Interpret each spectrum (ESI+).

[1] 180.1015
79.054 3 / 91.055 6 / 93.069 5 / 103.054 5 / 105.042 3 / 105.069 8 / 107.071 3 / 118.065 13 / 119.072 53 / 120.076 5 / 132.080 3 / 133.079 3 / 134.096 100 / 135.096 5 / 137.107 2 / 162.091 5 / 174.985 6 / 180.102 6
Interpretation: C10H14NO2+; most likely C10H13NO2 as [M+H]+. No structure assigned. RT 0.6 min.
Chance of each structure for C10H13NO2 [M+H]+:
- N-Methylphenylalanine, CNC(Cc1ccccc1)C(=O)O (0.45)
- something else (0.55)
Peak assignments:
- m/z 91.055 C7H7+ loss of C3H7NO2
- m/z 93.069 C7H9+ loss of C3H5NO2
- m/z 103.054 C8H7+ loss of C2H7NO2
- m/z 105.069 C8H9+ loss of C2H5NO2
- m/z 118.065 C8H8N+ loss of C2H6O2
- m/z 134.096 C9H12N+ loss of CH2O2
- m/z 162.091 C10H12NO+ loss of H2O
- m/z 180.102 C10H14NO2+ precursor

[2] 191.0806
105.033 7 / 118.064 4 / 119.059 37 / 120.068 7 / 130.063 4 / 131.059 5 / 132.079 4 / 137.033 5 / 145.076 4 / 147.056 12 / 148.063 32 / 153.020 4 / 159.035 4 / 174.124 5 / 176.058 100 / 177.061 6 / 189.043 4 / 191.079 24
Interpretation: C10H11N2O2+; most likely C10H10N2O2 as [M+H]+. No structure assigned. RT 0.8 min.
Peak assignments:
- m/z 105.033 C7H5O+ loss of C3H6N2O
- m/z 118.064 C8H8N+ loss of C2H3NO2
- m/z 119.059 C7H7N2+ loss of C3H4O2
- m/z 131.059 C8H7N2+ loss of C2H4O2
- m/z 145.076 C9H9N2+ loss of CH2O2
- m/z 147.056 C8H7N2O+ loss of C2H4O
- m/z 191.079 C10H11N2O2+ precursor

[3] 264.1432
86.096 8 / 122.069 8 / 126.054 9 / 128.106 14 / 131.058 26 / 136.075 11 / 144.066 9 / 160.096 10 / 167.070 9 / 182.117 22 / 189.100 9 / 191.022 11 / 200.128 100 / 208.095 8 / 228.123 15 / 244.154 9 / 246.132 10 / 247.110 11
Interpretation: C11H22NO6+; most likely C11H21NO6 as [M+H]+. No structure assigned. RT 0.5 min.
Peak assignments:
- m/z 86.096 C5H12N+ loss of C6H10O6
- m/z 126.054 C6H8NO2+ loss of C5H14O4
- m/z 128.106 C7H14NO+ loss of C4H8O5
- m/z 136.075 C8H10NO+ loss of C3H12O5
- m/z 144.066 C6H10NO3+ loss of C5H12O3
- m/z 160.096 C7H14NO3+ loss of C4H8O3
- m/z 167.070 C9H11O3+ loss of C2H11NO3
- m/z 182.117 C10H16NO2+ loss of CH6O4
- m/z 200.128 C10H18NO3+ loss of CH2O2 + H2O
- m/z 228.123 C11H18NO4+ loss of 2 H2O
- m/z 246.132 C11H20NO5+ loss of H2O

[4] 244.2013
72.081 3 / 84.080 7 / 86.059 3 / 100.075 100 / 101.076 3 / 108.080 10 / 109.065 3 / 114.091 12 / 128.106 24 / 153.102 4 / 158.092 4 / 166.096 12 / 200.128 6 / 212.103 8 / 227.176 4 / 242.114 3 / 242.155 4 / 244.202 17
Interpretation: C12H26N3O2+; most likely C12H25N3O2 as [M+H]+. No structure assigned. Class: Carboxylic acids and derivatives. RT 0.4 min.
Chance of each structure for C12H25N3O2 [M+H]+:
- CCC(=O)NCCCCNCCCNC(C)=O (in silico) (0.17)
- CCC(=O)NCCCNCCCCNC(C)=O (in silico) (0.04)
- something else (0.79)
Peak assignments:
- m/z 84.080 C5H10N+ loss of C7H16N2O2
- m/z 100.075 C5H10NO+ loss of C7H16N2O
- m/z 108.080 C7H10N+ loss of C5H16N2O2
- m/z 114.091 C6H12NO+ loss of C6H14N2O
- m/z 128.106 C7H14NO+ loss of C5H12N2O
- m/z 227.176 C12H23N2O2+ loss of NH3
- m/z 244.202 C12H26N3O2+ precursor

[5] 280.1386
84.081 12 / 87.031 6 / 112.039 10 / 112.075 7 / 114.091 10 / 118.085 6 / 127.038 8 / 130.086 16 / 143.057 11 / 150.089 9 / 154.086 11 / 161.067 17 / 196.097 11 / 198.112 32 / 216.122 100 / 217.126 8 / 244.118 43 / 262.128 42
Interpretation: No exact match. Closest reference: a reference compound, CC(C)(C)C(N)C(=O)OCC(=O)C(O)C(O)C(O)CO ([M+H]+ 294.1547), shifted by -14.0157 (-CH2). Likely C11H21NO7, observed as [M+H]+. The scaffold is a hypothesis. RT 0.3 min.
Peak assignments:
- m/z 84.081 C5H10N+ loss of C6H12O7
- m/z 114.091 C6H12NO+ loss of C5H10O6
- m/z 118.085 C5H12NO2+ loss of C6H10O5
- m/z 130.086 C6H12NO2+ loss of C5H10O5
- m/z 154.086 C8H12NO2+ loss of C3H10O5
- m/z 196.097 C10H14NO3+ loss of CH8O4
- m/z 198.112 C10H16NO3+ loss of CH6O4
- m/z 216.122 C10H18NO4+ loss of CH2O2 + H2O
- m/z 244.118 C11H18NO5+ loss of 2 H2O
- m/z 262.128 C11H20NO6+ loss of H2O

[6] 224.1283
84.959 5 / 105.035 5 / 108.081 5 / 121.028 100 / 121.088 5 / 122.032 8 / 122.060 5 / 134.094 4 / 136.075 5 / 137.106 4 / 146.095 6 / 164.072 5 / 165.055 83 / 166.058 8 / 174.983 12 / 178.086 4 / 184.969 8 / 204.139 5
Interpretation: Ion formula C12H18NO3+; adduct and structure open. Class: Benzene and substituted derivatives. RT 0.6 min.
Peak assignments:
- m/z 105.035 C7H5O+ loss of C5H13NO2
- m/z 108.081 C7H10N+ loss of C5H8O3
- m/z 121.028 C7H5O2+ loss of C5H13NO
- m/z 122.060 C7H8NO+ loss of C5H10O2
- m/z 136.075 C8H10NO+ loss of C4H8O2
- m/z 146.095 C10H12N+ loss of C2H6O3
- m/z 164.072 C9H10NO2+ loss of C3H8O
- m/z 165.055 C9H9O3+ loss of C3H9N
- m/z 178.086 C10H12NO2+ loss of C2H6O

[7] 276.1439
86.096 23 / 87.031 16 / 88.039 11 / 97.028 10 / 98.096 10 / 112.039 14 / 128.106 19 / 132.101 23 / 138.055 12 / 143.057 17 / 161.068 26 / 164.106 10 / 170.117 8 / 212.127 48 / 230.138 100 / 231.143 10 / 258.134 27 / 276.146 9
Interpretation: Ion formula C12H22NO6+; adduct and structure open. Class: Carboxylic acids and derivatives. RT 0.4 min.
Peak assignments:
- m/z 86.096 C5H12N+ loss of C7H10O6
- m/z 88.039 C3H6NO2+ loss of C9H16O4
- m/z 97.028 C5H5O2+ loss of C7H17NO4
- m/z 98.096 C6H12N+ loss of C6H10O6
- m/z 112.039 C5H6NO2+ loss of C7H16O4
- m/z 128.106 C7H14NO+ loss of C5H8O5
- m/z 132.101 C6H14NO2+ loss of C6H8O4
- m/z 138.055 C7H8NO2+ loss of C5H14O4
- m/z 164.106 C10H14NO+ loss of C2H8O5
- m/z 170.117 C9H16NO2+ loss of C3H6O4
- m/z 212.127 C11H18NO3+ loss of CH2O2 + H2O
- m/z 230.138 C11H20NO4+ loss of CH2O2
- m/z 258.134 C12H20NO5+ loss of H2O
- m/z 276.146 C12H22NO6+ precursor

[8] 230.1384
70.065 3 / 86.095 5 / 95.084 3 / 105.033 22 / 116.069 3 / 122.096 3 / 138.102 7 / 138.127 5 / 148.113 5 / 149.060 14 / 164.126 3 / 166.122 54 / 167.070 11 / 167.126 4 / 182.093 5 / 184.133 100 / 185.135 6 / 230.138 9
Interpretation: Ion formula C11H20NO4+; adduct and structure open. Class: Carboxylic acids and derivatives. RT 0.8 min.
Peak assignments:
- m/z 105.033 C7H5O+ loss of C4H15NO3
- m/z 138.127 C9H16N+ loss of C2H4O4
- m/z 148.113 C10H14N+ loss of CH6O4
- m/z 149.060 C9H9O2+ loss of C2H11NO2
- m/z 166.122 C10H16NO+ loss of CH2O2 + H2O
- m/z 167.070 C9H11O3+ loss of C2H9NO
- m/z 184.133 C10H18NO2+ loss of CH2O2
- m/z 230.138 C11H20NO4+ precursor

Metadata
Sample origin: Homo sapiens
Acquired on: impact
Sample metadata: material: feces; method: C18 reverse phase, positive ESI, Bruker Maxis Impact; clinical group: healthy; extract: methanol-water (1:1)
Dataset: SEED Grants - - Fecal
Repository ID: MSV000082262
